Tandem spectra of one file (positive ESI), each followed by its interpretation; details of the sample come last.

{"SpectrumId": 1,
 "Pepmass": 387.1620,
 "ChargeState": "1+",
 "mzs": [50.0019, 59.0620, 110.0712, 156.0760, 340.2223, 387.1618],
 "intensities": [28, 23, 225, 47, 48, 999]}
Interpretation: Unassigned. Retention 1.7 min.

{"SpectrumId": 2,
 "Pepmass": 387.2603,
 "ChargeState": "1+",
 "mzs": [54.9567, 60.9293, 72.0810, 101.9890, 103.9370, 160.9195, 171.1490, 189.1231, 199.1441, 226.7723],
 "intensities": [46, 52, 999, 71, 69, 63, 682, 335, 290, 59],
 "annotation": ["", "", "C4H10N+", "", "", "", "C9H19N2O+", "C8H17N2O3+", "C10H19N2O2+", ""]}
Interpretation: Likely formula C18H34N4O5 ([M+H]+, ion C18H35N4O5+). Retention 1.4 min.
Possible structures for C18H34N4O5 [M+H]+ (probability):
CC(NC(=O)C(NC(=O)C(NC(=O)C(N)C(C)C)C(C)C)C(C)C)C(=O)O (in silico) 0.14
not listed 0.86

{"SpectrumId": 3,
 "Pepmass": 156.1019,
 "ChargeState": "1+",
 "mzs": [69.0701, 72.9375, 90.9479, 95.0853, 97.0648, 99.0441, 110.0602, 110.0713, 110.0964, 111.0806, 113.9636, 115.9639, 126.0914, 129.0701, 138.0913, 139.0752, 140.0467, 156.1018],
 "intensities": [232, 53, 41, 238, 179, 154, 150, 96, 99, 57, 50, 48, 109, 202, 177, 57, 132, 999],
 "annotation": ["C5H9+ (C3H5NO2 lost)", "", "", "C7H11+ (CH3NO2 lost)", "C6H9O+ (C2H5NO lost)", "C5H7O2+ (C3H7N lost)", "C6H8NO+ (C2H6O lost)", "", "C7H12N+ (CH2O2 lost)", "C7H11O+ (CH3NO lost)", "", "", "C7H12NO+ (CH2O lost)", "", "C8H12NO+ (H2O lost)", "C8H11O2+ (NH3 lost)", "", "precursor"]}
Interpretation: The ion is C8H14NO2+. Retention 1.6 min.

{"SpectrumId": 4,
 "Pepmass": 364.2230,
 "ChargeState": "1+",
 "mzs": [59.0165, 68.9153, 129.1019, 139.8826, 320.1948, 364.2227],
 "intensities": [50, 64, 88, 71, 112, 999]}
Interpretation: Unassigned. Retention 1.2 min.

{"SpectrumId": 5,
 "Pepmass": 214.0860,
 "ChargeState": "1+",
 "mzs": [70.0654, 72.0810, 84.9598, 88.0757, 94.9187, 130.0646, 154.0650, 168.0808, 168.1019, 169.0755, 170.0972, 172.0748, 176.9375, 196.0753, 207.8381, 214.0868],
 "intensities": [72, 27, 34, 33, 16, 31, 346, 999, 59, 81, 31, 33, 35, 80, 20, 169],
 "annotation": ["", "", "", "", "", "", "C11H8N+ (C2H4O2 lost)", "C12H10N+ (CH2O2 lost)", "", "", "", "", "", "C13H10NO+ (H2O lost)", "", "precursor"]}
Interpretation: Likely formula C13H11NO2 ([M+H]+, ion C13H12NO2+). Retention 1.8 min.

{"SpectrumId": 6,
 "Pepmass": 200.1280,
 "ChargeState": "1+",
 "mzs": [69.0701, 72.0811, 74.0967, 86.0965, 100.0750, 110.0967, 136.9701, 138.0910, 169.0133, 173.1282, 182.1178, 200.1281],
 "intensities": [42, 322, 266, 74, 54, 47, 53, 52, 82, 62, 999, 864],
 "annotation": ["C5H9+", "C4H10N+", "C4H12N+", "C5H12N+", "C5H10NO+", "C7H12N+ (C3H6O3 lost)", "", "C8H12NO+ (C2H6O2 lost)", "", "", "C10H16NO2+ (H2O lost)", "precursor"]}
Interpretation: The ion is C10H18NO3+. Retention 1.9 min.

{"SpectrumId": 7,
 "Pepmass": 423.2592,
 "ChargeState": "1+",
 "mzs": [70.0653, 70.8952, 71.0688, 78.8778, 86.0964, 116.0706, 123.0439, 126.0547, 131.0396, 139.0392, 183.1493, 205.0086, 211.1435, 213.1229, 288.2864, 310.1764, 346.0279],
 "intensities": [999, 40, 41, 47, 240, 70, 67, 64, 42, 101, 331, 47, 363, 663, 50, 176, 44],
 "annotation": ["C4H8N+", "", "", "", "C5H12N+", "C5H10NO2+", "C7H7O2+", "C6H8NO2+", "", "C7H7O3+", "C10H19N2O+", "", "C11H19N2O2+", "C10H17N2O3+", "", "C15H24N3O4+", ""]}
Interpretation: Likely formula C21H34N4O5 ([M+H]+, ion C21H35N4O5+). Retention 1.8 min.
Possible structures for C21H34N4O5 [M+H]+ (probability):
CC(C)CC(N)C(=O)N1CCCC1C(=O)N1CCCC1C(=O)N1CCCC1C(=O)O (in silico) 0.12
CCC(C)C(N)C(=O)N1CCCC1C(=O)N1CCCC1C(=O)N1CCCC1C(=O)O (in silico) 0.09
not listed 0.79

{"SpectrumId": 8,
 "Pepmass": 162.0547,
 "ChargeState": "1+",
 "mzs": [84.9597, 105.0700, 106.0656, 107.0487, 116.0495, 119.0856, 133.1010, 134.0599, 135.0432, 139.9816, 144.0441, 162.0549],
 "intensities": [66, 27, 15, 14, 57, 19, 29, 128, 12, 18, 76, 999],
 "annotation": ["", "", "C7H8N+ (C2O2 lost)", "C7H7O+ (C2HNO lost)", "C8H6N+ (CH2O2 lost)", "", "", "C8H8NO+ (CO lost)", "C8H7O2+ (HCN lost)", "", "C9H6NO+ (H2O lost)", "precursor"]}
Interpretation: Likely formula C9H7NO2 ([M+H]+, ion C9H8NO2+). Retention 1.6 min.

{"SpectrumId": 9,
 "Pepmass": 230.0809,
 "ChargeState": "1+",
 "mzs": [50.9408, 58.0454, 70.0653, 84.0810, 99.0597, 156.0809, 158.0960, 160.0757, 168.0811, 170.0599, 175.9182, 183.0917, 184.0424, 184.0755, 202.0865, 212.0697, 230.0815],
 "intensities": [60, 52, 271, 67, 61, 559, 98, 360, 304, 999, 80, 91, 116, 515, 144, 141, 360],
 "annotation": ["", "", "", "", "", "C11H10N+ (C2H2O3 lost)", "C11H12N+ (C2O3 lost)", "C10H10NO+ (C3H2O2 lost)", "C12H10N+ (CH2O3 lost)", "C11H8NO+ (C2H4O2 lost)", "", "", "", "C12H10NO+ (CH2O2 lost)", "C12H12NO2+ (CO lost)", "C13H10NO2+ (H2O lost)", "precursor"]}
Interpretation: Precursor ion composition C13H12NO3+; no structure assigned. Retention 1.4 min.

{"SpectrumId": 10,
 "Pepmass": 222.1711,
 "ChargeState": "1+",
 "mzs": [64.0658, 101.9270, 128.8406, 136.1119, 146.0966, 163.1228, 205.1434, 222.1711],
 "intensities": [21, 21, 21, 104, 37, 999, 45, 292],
 "annotation": ["", "", "", "C9H14N+ (C2H6N4 lost)", "", "C10H15N2+ (CH5N3 lost)", "", "precursor"]}
Interpretation: Likely formula C11H19N5 ([M+H]+, ion C11H20N5+). Retention 1.7 min.

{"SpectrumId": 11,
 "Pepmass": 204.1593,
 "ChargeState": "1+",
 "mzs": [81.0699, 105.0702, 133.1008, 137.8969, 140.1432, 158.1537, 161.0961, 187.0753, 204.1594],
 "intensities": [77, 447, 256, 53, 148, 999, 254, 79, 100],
 "annotation": ["C6H9+", "C8H9+ (C2H13NO3 lost)", "C10H13+ (H9NO3 lost)", "", "C9H18N+ (CH2O2 + H2O lost)", "C9H20NO+ (CH2O2 lost)", "", "", "precursor"]}
Interpretation: Likely formula C10H21NO3 ([M+H]+, ion C10H22NO3+). Class: Carboxylic acids and derivatives. Retention 1.1 min.
Possible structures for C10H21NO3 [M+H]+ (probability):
NC(CCCCCCCCO)C(=O)O (in silico) 0.17
not listed 0.83

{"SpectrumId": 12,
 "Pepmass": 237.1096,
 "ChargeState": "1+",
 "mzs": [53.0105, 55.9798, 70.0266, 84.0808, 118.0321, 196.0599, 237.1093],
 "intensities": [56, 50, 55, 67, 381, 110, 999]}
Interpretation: Unassigned. Retention 1.7 min.

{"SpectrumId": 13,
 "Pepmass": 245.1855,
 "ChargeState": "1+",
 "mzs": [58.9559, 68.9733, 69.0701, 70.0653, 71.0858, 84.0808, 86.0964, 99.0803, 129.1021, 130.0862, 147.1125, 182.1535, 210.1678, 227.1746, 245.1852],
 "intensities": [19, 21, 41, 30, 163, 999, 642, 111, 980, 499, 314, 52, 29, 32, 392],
 "annotation": ["", "", "", "", "C5H11+", "C5H10N+", "", "C6H11O+", "C6H13N2O+", "C6H12NO2+", "C6H15N2O2+ (C6H10O lost)", "C11H20NO+ (CH5NO2 lost)", "", "", "precursor"]}
Interpretation: Level 3: C12H24N2O3 | [M+H]+ | CCCCCC(=O)NC(CCCCN)C(=O)O or isomer. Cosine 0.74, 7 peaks. Retention 1.6 min.

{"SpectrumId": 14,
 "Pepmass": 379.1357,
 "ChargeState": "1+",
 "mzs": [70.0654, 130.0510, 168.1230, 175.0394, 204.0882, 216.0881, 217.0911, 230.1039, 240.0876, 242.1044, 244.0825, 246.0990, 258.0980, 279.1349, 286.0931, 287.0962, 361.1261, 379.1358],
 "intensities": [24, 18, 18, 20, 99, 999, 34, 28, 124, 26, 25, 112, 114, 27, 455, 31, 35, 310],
 "annotation": ["", "", "", "", "C9H10N5O+", "C10H10N5O+", "", "", "C12H10N5O+", "", "", "C11H12N5O2+", "", "", "C13H12N5O3+ (C2H7NO3 lost)", "", "", "precursor"]}
Interpretation: Likely formula C15H18N6O6 ([M+H]+, ion C15H19N6O6+). Retention 1.9 min.
Possible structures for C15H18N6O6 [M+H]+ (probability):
COC(=O)NC(C(=O)O)C(O)Cc1c(C)nc2n(C)c3nc[nH]c3c(=O)n12 (in silico) 0.22
not listed 0.78

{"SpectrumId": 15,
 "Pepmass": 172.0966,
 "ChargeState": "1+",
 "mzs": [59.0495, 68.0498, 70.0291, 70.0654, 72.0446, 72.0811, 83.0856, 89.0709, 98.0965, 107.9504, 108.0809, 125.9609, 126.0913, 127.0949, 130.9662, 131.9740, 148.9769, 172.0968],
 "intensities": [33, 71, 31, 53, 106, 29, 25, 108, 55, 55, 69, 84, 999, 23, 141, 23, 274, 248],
 "annotation": ["", "C4H6N+", "", "C4H8N+", "C3H6NO+", "", "", "", "C6H12N+ (C2H2O3 lost)", "", "C7H10N+ (CH2O2 + H2O lost)", "", "C7H12NO+ (CH2O2 lost)", "", "", "", "", "precursor"]}
Interpretation: The ion is C8H14NO3+. Retention 1.4 min.

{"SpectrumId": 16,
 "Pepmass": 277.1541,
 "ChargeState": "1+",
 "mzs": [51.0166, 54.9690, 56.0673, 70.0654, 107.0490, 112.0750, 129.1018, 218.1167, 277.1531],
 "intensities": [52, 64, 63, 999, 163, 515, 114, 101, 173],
 "annotation": ["", "", "", "C4H8N+", "C7H7O+", "C6H10NO+", "C6H13N2O+", "C13H16NO2+ (C2H5NO lost)", "precursor"]}
Interpretation: Likely formula C15H20N2O3 ([M+H]+, ion C15H21N2O3+). Retention 1.7 min.

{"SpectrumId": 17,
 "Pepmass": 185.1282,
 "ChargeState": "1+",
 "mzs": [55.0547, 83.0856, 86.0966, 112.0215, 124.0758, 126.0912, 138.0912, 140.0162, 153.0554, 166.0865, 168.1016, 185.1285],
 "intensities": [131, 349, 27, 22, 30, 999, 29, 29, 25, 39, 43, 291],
 "annotation": ["C4H7+", "C6H11+", "", "", "", "C7H12NO+ (C2H5NO lost)", "", "", "", "", "C9H14NO2+ (NH3 lost)", "precursor"]}
Interpretation: The ion is C9H17N2O2+. Retention 1.7 min.

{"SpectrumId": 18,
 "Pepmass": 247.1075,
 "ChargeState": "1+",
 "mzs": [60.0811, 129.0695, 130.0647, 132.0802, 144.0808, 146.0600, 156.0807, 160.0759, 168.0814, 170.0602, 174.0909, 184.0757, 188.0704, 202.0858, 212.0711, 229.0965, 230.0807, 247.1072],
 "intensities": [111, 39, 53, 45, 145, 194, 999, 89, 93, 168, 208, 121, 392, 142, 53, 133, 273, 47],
 "annotation": ["C3H10N+", "", "C9H8N+", "C9H10N+", "C10H10N+", "C9H8NO+", "C11H10N+ (C2H5NO3 lost)", "C10H10NO+ (C3H5NO2 lost)", "C12H10N+ (CH5NO3 lost)", "C11H8NO+ (C2H7NO2 lost)", "C11H12NO+ (C2H3NO2 lost)", "C12H10NO+ (CH5NO2 lost)", "C11H10NO2+ (C2H5NO lost)", "C12H12NO2+ (CH3NO lost)", "C13H10NO2+ (H2O + NH3 lost)", "C13H13N2O2+ (H2O lost)", "C13H12NO3+ (NH3 lost)", "precursor"]}
Interpretation: Likely formula C13H14N2O3 ([M+H]+, ion C13H15N2O3+). Retention 1.4 min.
Possible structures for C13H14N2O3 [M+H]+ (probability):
O=C(O)C1Cc2c([nH]c3ccccc23)C(CO)N1 0.43
2-amino-5-(1H-indol-3-yl)-4-oxopentanoic acid, NC(CC(=O)Cc1c[nH]c2ccccc12)C(=O)O 0.04
not listed 0.53

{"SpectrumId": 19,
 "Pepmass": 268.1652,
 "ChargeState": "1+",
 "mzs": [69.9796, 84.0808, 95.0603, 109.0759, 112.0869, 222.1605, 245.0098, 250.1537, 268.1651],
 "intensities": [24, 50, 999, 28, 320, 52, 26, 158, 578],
 "annotation": ["", "C5H10N+", "C5H7N2+", "", "C5H10N3+", "C12H20N3O+ (CH2O2 lost)", "", "", "precursor"]}
Interpretation: Likely formula C13H21N3O3 ([M+H]+, ion C13H22N3O3+). Retention 1.2 min.
Possible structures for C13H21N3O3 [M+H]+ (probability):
O=C(O)CCCCCCC(=O)NCCc1cnc[nH]1 (in silico) 0.18
not listed 0.82

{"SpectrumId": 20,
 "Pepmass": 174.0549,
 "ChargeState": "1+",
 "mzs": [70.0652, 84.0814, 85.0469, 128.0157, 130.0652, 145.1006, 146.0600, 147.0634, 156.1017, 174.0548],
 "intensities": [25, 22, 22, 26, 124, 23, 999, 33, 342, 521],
 "annotation": ["", "", "", "", "C9H8N+ (CO2 lost)", "", "C9H8NO+ (CO lost)", "", "", "precursor"]}
Interpretation: Likely formula C10H7NO2 ([M+H]+, ion C10H8NO2+). Retention 1.2 min.
Possible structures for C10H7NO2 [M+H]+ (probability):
2-quinolinecarboxylic acid, O=C(O)c1ccc2ccccc2n1 0.47
not listed 0.53

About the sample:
Species: Homo sapiens
MS platform: Q Exactive
Method: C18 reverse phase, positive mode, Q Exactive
Extract: ethanol-water (9:1)
Time: visit 2
Material: stool
Treatment: baseline (normal sleep)
Study: ONR Primary - Stool
Keywords: metabolomics, GNPS, Humans, Sleep
Accession: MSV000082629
